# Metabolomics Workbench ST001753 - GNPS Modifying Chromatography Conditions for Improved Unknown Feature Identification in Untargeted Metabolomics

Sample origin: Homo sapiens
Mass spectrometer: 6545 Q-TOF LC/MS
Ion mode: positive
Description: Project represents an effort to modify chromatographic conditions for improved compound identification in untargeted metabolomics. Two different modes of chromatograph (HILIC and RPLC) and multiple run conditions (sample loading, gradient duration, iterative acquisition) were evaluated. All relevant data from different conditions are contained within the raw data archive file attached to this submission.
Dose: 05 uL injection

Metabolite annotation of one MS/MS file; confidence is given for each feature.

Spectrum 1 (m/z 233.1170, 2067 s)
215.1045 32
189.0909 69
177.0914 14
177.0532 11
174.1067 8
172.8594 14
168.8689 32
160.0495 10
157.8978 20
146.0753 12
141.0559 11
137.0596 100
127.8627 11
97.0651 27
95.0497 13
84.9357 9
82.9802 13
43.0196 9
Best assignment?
The ion is C14H17O3+. Estimated probability 0.99.
Peak formulas, by exact mass: 95.0497 C6H7O+; 97.0651 C6H9O+; 137.0596 C8H9O2+; 177.0914 C11H13O2+; 189.0909 C12H13O2+
Structure candidates for C14H18O4 [M+H-H2O]+, most likely first: delta-CEHC, Cc1cc(O)cc2c1OC(C)(CCC(=O)O)CC2: 30%; other: 70%

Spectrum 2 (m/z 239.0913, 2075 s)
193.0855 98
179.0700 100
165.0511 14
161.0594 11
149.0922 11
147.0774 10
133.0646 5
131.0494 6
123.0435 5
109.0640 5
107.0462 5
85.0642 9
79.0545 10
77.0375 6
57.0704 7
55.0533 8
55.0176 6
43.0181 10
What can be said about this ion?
C12H15O5+; most likely C12H14O5 as [M+H]+. No structure assigned. Estimated probability 0.77.
Peak formulas, by exact mass: 43.0181 C2H3O+; 55.0176 C3H3O+; 55.0533 C4H7+; 57.0704 C4H9+; 77.0375 C6H5+; 79.0545 C6H7+; 85.0642 C5H9O+; 109.0640 C7H9O+; 123.0435 C7H7O2+; 131.0494 C9H7O+; 133.0646 C9H9O+; 161.0594 C10H9O2+; 179.0700 C10H11O3+; 193.0855 C11H13O3+
Structure candidates for C12H14O5 [M+H]+, most likely first: 3-carboxy-4-methyl-5-propylene-2-furanpropanoic acid, CC=Cc1oc(CCC(=O)O)c(C(=O)O)c1C: 40%; 3,4-dimethyl-5-carboxyethyl-2-furanacrylic acid, Cc1c(C=CC(=O)O)oc(CCC(=O)O)c1C: 5%; other: 55%

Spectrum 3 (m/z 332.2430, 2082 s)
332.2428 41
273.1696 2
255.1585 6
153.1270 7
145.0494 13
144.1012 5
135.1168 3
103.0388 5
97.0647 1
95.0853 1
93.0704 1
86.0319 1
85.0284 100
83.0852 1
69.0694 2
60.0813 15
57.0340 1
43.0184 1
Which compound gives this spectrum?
Fragments are those of a acylcarnitine. Mass fits CAR 10:0;O, C17H33NO5, as [M+H]+.
Peak formulas, by exact mass: 60.0813 C3H10N+; 85.0284 C4H5O2+; 103.0388 C4H7O3+; 144.1012 C7H14NO2+; 145.0494 C6H9O4+; 153.1270 C10H17O+; 255.1585 C14H23O4+; 332.2428 C17H34NO5+ precursor

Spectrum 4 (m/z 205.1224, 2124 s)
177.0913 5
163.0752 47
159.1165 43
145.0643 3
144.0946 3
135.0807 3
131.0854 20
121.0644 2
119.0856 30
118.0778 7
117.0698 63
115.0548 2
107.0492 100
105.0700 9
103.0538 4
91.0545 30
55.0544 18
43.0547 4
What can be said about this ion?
The ion is C13H17O2+. Likely class: Phenylpropanoic acids. Estimated probability 1.00.
Peak formulas, by exact mass: 43.0547 C3H7+; 55.0544 C4H7+; 91.0545 C7H7+; 105.0700 C8H9+; 107.0492 C7H7O+; 117.0698 C9H9+; 119.0856 C9H11+; 131.0854 C10H11+; 159.1165 C12H15+; 163.0752 C10H11O2+; 177.0913 C11H13O2+

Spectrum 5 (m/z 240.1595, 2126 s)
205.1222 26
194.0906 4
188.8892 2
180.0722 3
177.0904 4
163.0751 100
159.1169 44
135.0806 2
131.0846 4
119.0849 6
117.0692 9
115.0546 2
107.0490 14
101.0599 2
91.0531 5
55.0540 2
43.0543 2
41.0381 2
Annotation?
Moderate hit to 2-Hydroxyibuprofen, CC(C(=O)O)c1ccc(CC(C)(C)O)cc1; C13H18O3 as [M+NH4]+. The formula is firmer than the structure. Class: Phenylpropanoids and polyketides / Phenylpropanoic acids.
Peak formulas, by exact mass: 107.0490 C7H7O+; 115.0546 C9H7+; 117.0692 C9H9+; 119.0849 C9H11+; 131.0846 C10H11+; 159.1169 C12H15+; 163.0751 C10H11O2+; 205.1222 C13H17O2+

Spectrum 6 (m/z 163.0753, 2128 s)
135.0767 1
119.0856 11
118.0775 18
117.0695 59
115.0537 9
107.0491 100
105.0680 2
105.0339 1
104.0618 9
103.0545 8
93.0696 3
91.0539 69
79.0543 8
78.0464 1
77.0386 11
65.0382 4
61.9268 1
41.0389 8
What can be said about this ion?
The ion is C10H11O2+. Estimated probability 1.00.
Peak formulas, by exact mass: 41.0389 C3H5+; 77.0386 C6H5+; 79.0543 C6H7+; 91.0539 C7H7+; 103.0545 C8H7+; 107.0491 C7H7O+; 115.0537 C9H7+; 117.0695 C9H9+; 118.0775 C9H10+•; 119.0856 C9H11+

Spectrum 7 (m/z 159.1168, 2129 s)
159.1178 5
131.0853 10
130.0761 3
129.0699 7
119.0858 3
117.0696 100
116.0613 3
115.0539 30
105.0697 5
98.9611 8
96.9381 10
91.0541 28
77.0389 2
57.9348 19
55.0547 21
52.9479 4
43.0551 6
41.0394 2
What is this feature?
The ion is C12H15+. Estimated probability 0.99.
Peak formulas, by exact mass: 43.0551 C3H7+; 55.0547 C4H7+; 91.0541 C7H7+; 105.0697 C8H9+; 115.0539 C9H7+; 117.0696 C9H9+; 129.0699 C10H9+; 131.0853 C10H11+; 159.1178 C12H15+ precursor

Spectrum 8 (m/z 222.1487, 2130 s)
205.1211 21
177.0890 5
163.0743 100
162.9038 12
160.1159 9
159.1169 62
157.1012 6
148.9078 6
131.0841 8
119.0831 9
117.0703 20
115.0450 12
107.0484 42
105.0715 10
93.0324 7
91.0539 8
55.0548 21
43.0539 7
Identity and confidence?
The ion is C13H20NO2+. Another ion of the same compound would help confirm this. Estimated probability 0.98.
Peak formulas, by exact mass: 43.0539 C3H7+; 55.0548 C4H7+; 91.0539 C7H7+; 93.0324 C6H5O+; 107.0484 C7H7O+; 117.0703 C9H9+; 157.1012 C12H13+; 159.1169 C12H15+; 163.0743 C10H11O2+; 205.1211 C13H17O2+

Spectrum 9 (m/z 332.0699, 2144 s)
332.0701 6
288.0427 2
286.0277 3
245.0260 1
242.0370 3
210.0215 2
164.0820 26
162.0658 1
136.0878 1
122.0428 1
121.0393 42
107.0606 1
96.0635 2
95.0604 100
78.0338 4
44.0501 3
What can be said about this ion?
Level 2: Piroxicam | C15H13N3O4S | [M+H]+ | CN1C(C(O)=Nc2ccccn2)=C(O)c2ccccc2S1(=O)=O Alternative with the same formula: COC(=O)Nc1nc2ccc(S(=O)(=O)c3ccccc3)cc2[nH]1. Compound class: Organoheterocyclic compounds > Benzothiazines.
Peak formulas, by exact mass: 95.0604 C5H7N2+; 107.0606 C6H7N2+; 121.0393 C6H5N2O+; 162.0658 C8H8N3O+; 164.0820 C8H10N3O+; 210.0215 C9H8NO3S+; 332.0701 C15H14N3O4S+ precursor

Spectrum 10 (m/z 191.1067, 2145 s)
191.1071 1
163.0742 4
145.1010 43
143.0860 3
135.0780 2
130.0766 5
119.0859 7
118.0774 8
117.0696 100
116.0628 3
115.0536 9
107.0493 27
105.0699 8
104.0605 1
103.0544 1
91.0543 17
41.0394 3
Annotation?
The ion is C12H15O2+. Possibly formed in the source. Estimated probability 1.00.
Peak formulas, by exact mass: 91.0543 C7H7+; 105.0699 C8H9+; 107.0493 C7H7O+; 115.0536 C9H7+; 117.0696 C9H9+; 119.0859 C9H11+; 145.1010 C11H13+; 191.1071 C12H15O2+ precursor

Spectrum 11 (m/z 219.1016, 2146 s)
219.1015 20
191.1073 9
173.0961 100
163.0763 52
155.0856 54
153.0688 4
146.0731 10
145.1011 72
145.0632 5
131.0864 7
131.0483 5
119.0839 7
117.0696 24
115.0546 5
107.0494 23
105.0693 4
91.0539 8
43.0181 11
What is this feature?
C13H15O3+; most likely C13H14O3 as [M+H]+. No structure assigned. Estimated probability 0.98.
Peak formulas, by exact mass: 43.0181 C2H3O+; 91.0539 C7H7+; 107.0494 C7H7O+; 115.0546 C9H7+; 117.0696 C9H9+; 131.0483 C9H7O+; 131.0864 C10H11+; 145.1011 C11H13+; 146.0731 C10H10O+•; 153.0688 C12H9+; 155.0856 C12H11+; 173.0961 C12H13O+; 191.1073 C12H15O2+; 219.1015 C13H15O3+ precursor
Structure candidates for C13H14O3 [M+H]+, most likely first: 2-(2-methyl-3-oxo-1,2-dihydroinden-5-yl)propanoic acid, CC1Cc2ccc(C(C)C(=O)O)cc2C1=O: 12%; other: 88%

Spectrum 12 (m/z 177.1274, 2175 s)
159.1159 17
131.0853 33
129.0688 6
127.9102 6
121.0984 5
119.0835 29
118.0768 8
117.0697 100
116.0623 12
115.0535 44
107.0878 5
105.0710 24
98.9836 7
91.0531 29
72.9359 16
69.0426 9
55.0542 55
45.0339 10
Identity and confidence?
The ion is C12H17O+. Estimated probability 1.00.
Peak formulas, by exact mass: 45.0339 C2H5O+; 55.0542 C4H7+; 115.0535 C9H7+; 116.0623 C9H8+•; 117.0697 C9H9+; 129.0688 C10H9+; 131.0853 C10H11+; 159.1159 C12H15+

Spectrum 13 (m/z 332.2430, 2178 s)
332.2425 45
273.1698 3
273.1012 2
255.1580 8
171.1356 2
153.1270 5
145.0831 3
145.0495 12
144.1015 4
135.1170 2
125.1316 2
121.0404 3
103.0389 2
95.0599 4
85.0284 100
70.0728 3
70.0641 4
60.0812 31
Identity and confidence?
Level 3: CAR 10:0;O | C17H33NO5 | [M+H]+.
Peak formulas, by exact mass: 60.0812 C3H10N+; 85.0284 C4H5O2+; 144.1015 C7H14NO2+; 145.0495 C6H9O4+; 153.1270 C10H17O+; 255.1580 C14H23O4+; 332.2425 C17H34NO5+ precursor

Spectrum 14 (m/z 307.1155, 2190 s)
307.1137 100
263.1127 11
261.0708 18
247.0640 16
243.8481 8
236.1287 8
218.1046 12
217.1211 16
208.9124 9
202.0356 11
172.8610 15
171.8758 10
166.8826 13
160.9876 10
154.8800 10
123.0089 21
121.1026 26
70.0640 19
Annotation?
No confident match or formula.

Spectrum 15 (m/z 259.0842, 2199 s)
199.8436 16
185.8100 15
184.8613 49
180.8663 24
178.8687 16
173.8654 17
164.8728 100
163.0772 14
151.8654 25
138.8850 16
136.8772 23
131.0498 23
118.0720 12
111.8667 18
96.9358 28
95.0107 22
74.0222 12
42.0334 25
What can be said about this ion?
No annotation.

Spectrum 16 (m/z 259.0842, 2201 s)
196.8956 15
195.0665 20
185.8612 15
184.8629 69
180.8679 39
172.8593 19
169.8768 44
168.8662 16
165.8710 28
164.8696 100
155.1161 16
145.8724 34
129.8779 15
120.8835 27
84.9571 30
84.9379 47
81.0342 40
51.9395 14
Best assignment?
No annotation.

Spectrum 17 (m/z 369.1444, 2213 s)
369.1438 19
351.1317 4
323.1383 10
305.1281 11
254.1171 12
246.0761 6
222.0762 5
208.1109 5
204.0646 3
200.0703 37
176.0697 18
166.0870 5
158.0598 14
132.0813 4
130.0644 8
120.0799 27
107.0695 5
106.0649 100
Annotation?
C20H21N2O5+; most likely C20H20N2O5 as [M+H]+. No structure assigned. Likely class: Carboxylic acids and derivatives. Estimated probability 0.99.
Peak formulas, by exact mass: 106.0649 C7H8N+; 120.0799 C8H10N+; 130.0644 C9H8N+; 132.0813 C9H10N+; 158.0598 C10H8NO+; 166.0870 C9H12NO2+; 176.0697 C10H10NO2+; 200.0703 C12H10NO2+; 222.0762 C11H12NO4+; 246.0761 C13H12NO4+; 254.1171 C16H16NO2+; 305.1281 C19H17N2O2+; 323.1383 C19H19N2O3+; 369.1438 C20H21N2O5+ precursor
Structure candidates for C20H20N2O5 [M+H]+, most likely first: O=C(O)CC(N=Cc1ccccc1)C(=O)NC(Cc1ccccc1)C(=O)O (in silico): 13%; O=C(O)CC1NC(c2ccccc2)N(C(Cc2ccccc2)C(=O)O)C1=O (in silico): 5%; other: 82%

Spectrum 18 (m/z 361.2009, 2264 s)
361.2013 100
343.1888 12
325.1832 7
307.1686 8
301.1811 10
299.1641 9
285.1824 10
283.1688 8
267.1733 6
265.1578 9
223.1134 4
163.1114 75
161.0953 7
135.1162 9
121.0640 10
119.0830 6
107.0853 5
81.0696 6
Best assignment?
Tentative: Cortisone (C21H28O5, [M+H]+), CC12CCC(=O)C=C1CCC1C2C(=O)CC2(C)C1CCC2(O)C(=O)CO, or a close isomer. Belongs to Lipids and lipid-like molecules / Steroids and steroid derivatives.
Peak formulas, by exact mass: 81.0696 C6H9+; 107.0853 C8H11+; 121.0640 C8H9O+; 135.1162 C10H15+; 161.0953 C11H13O+; 163.1114 C11H15O+; 265.1578 C19H21O+; 267.1733 C19H23O+; 283.1688 C19H23O2+; 299.1641 C19H23O3+; 307.1686 C21H23O2+; 361.2013 C21H29O5+ precursor

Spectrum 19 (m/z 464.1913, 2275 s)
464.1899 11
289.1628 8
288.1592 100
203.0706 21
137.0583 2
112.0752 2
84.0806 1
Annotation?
C23H30NO9+; most likely C23H29NO9 as [M+H]+. No structure assigned. Likely class: Organooxygen compounds. Estimated probability 0.97.
Peak formulas, by exact mass: 203.0706 C12H11O3+; 288.1592 C17H22NO3+; 464.1899 C23H30NO9+ precursor
Structure candidates for C23H29NO9 [M+H]+, most likely first: COc1cc(C=CC=CC(=O)N2CCCCC2)ccc1OC1OC(C(=O)O)C(O)C(O)C1O (in silico): 21%; COc1ccc(C=CC=CC(=O)N2CCCCC2)cc1OC1OC(C(=O)O)C(O)C(O)C1O (in silico): 3%; other: 76%

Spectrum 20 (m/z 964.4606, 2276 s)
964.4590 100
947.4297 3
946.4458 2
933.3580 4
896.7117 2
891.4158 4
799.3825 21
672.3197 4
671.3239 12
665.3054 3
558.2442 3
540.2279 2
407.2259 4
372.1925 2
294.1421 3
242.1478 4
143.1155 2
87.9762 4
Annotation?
Unknown.

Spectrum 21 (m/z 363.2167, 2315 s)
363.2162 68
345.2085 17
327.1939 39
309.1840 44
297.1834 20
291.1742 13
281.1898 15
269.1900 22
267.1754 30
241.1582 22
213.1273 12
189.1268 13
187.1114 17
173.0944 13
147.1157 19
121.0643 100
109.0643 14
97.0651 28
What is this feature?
Hydrocortisone, C21H30O5, [M+H]+, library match (level 2). SMILES CC12CCC(=O)C=C1CCC1C2C(O)CC2(C)C1CCC2(O)C(=O)CO No standard was run, so an isomer is possible. Compound class: Lipids and lipid-like molecules / Steroids and steroid derivatives.
Peak formulas, by exact mass: 97.0651 C6H9O+; 109.0643 C7H9O+; 121.0643 C8H9O+; 147.1157 C11H15+; 187.1114 C13H15O+; 213.1273 C15H17O+; 241.1582 C17H21O+; 269.1900 C19H25O+; 281.1898 C20H25O+; 291.1742 C21H23O+; 309.1840 C21H25O2+; 363.2162 C21H31O5+ precursor

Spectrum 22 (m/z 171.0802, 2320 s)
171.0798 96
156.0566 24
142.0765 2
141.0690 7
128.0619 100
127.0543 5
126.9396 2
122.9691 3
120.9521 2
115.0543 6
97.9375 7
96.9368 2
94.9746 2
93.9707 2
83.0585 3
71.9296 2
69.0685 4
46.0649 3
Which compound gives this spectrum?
The ion is C12H11O+. Estimated probability 1.00.
Peak formulas, by exact mass: 115.0543 C9H7+; 127.0543 C10H7+; 128.0619 C10H8+•; 141.0690 C11H9+; 156.0566 C11H8O+•; 171.0798 C12H11O+ precursor
Structure candidates for C12H12O2 [M+H-H2O]+, most likely first: (6-methoxynaphthalen-2-yl)methanol, COc1ccc2cc(CO)ccc2c1: 10%; other: 90%

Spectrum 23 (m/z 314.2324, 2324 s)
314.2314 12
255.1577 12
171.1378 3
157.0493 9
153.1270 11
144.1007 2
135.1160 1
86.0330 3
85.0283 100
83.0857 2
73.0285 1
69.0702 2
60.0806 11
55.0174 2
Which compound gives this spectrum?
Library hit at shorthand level: CAR 10:1 | C17H32NO4 | [M]+. Compound class: acylcarnitine.
Peak formulas, by exact mass: 60.0806 C3H10N+; 85.0283 C4H5O2+; 135.1160 C10H15+; 153.1270 C10H17O+; 314.2314 C17H32NO4+ precursor

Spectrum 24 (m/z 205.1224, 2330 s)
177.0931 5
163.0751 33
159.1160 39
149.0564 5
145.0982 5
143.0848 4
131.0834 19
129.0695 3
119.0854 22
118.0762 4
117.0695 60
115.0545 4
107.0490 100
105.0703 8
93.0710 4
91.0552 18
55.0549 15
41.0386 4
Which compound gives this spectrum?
2-Hydroxyibuprofen, CC(C(=O)O)c1ccc(CC(C)(C)O)cc1; C13H18O3, [M+H-H2O]+. No standard was run. Likely class: Phenylpropanoic acids. Estimated probability 0.93.
Peak formulas, by exact mass: 55.0549 C4H7+; 105.0703 C8H9+; 107.0490 C7H7O+; 115.0545 C9H7+; 117.0695 C9H9+; 119.0854 C9H11+; 143.0848 C11H11+; 159.1160 C12H15+; 163.0751 C10H11O2+
Structure candidates for C13H18O3 [M+H-H2O]+, most likely first: 2-Hydroxyibuprofen, CC(C(=O)O)c1ccc(CC(C)(C)O)cc1: 93%; other: 7%

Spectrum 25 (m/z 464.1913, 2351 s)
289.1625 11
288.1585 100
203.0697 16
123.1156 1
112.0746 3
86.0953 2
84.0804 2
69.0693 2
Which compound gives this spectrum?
C23H30NO9+; most likely C23H29NO9 as [M+H]+. No structure assigned. Likely class: Organooxygen compounds. Estimated probability 0.96.
Peak formulas, by exact mass: 203.0697 C12H11O3+; 288.1585 C17H22NO3+
Structure candidates for C23H29NO9 [M+H]+, most likely first: COc1cc(C=CC=CC(=O)N2CCCCC2)ccc1OC1OC(C(=O)O)C(O)C(O)C1O (in silico): 21%; COc1ccc(C=CC=CC(=O)N2CCCCC2)cc1OC1OC(C(=O)O)C(O)C(O)C1O (in silico): 3%; other: 76%

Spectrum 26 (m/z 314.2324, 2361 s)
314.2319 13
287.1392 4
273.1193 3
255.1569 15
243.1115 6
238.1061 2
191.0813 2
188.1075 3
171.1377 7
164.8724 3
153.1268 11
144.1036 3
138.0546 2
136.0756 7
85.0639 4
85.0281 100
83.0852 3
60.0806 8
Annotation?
The ion is C17H32NO4+. Likely class: Fatty Acyls. Estimated probability 1.00.
Peak formulas, by exact mass: 60.0806 C3H10N+; 85.0281 C4H5O2+; 136.0756 C8H10NO+; 153.1268 C10H17O+; 171.1377 C10H19O2+; 314.2319 C17H32NO4+ precursor

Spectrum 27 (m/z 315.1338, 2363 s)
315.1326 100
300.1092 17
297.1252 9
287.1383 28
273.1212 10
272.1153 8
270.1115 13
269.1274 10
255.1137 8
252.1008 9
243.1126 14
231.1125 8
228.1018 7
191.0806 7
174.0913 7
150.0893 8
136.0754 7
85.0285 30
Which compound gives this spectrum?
C17H19N2O4+; most likely C17H18N2O4 as [M+H]+. No structure assigned. Estimated probability 0.82.
Peak formulas, by exact mass: 85.0285 C4H5O2+; 136.0754 C8H10NO+; 174.0913 C11H12NO+; 191.0806 C10H11N2O2+; 228.1018 C14H14NO2+; 231.1125 C13H15N2O2+; 243.1126 C14H15N2O2+; 252.1008 C16H14NO2+; 269.1274 C16H17N2O2+; 270.1115 C16H16NO3+; 272.1153 C15H16N2O3+•; 287.1383 C16H19N2O3+; 300.1092 C16H16N2O4+•; 315.1326 C17H19N2O4+ precursor
Structure candidates for C17H18N2O4 [M+H]+, most likely first: Cc1cc(C)c(N2C(=O)CCC2=O)c(C)c1N1C(=O)CCC1=O: 6%; COc1ccc2c(c1)N(C)C(=O)CC2=CC1CCC(=O)NC1=O: 3%; Nc1cccc2c1C(=O)C(CC1CCC(=O)NC1=O)CCC2=O: 3%; other: 88%

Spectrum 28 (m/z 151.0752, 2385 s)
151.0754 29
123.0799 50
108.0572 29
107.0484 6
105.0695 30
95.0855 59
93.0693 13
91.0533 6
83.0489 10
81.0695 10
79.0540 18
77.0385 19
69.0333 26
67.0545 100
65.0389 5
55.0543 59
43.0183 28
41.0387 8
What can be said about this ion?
The ion is C9H11O2+. Estimated probability 1.00.
Peak formulas, by exact mass: 41.0387 C3H5+; 43.0183 C2H3O+; 55.0543 C4H7+; 65.0389 C5H5+; 67.0545 C5H7+; 69.0333 C4H5O+; 77.0385 C6H5+; 79.0540 C6H7+; 81.0695 C6H9+; 83.0489 C5H7O+; 91.0533 C7H7+; 93.0693 C7H9+; 95.0855 C7H11+; 105.0695 C8H9+; 107.0484 C7H7O+; 108.0572 C7H8O+•; 123.0799 C8H11O+; 151.0754 C9H11O2+ precursor
Structure candidates for C9H10O2 [M+H]+, most likely first: CC1=CC(=O)C(C)=C(C)C1=O: 9%; CC=Cc1ccc(C)c(=O)o1 (in silico): 3%; other: 88%

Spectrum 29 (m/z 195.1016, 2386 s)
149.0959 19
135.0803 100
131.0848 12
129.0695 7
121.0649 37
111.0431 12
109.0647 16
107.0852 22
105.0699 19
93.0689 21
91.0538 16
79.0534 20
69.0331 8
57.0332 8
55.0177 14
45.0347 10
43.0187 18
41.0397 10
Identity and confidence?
The ion is C11H15O3+. Estimated probability 1.00.
Peak formulas, by exact mass: 43.0187 C2H3O+; 55.0177 C3H3O+; 57.0332 C3H5O+; 69.0331 C4H5O+; 79.0534 C6H7+; 91.0538 C7H7+; 93.0689 C7H9+; 105.0699 C8H9+; 107.0852 C8H11+; 109.0647 C7H9O+; 111.0431 C6H7O2+; 121.0649 C8H9O+; 129.0695 C10H9+; 131.0848 C10H11+; 135.0803 C9H11O+; 149.0959 C10H13O+
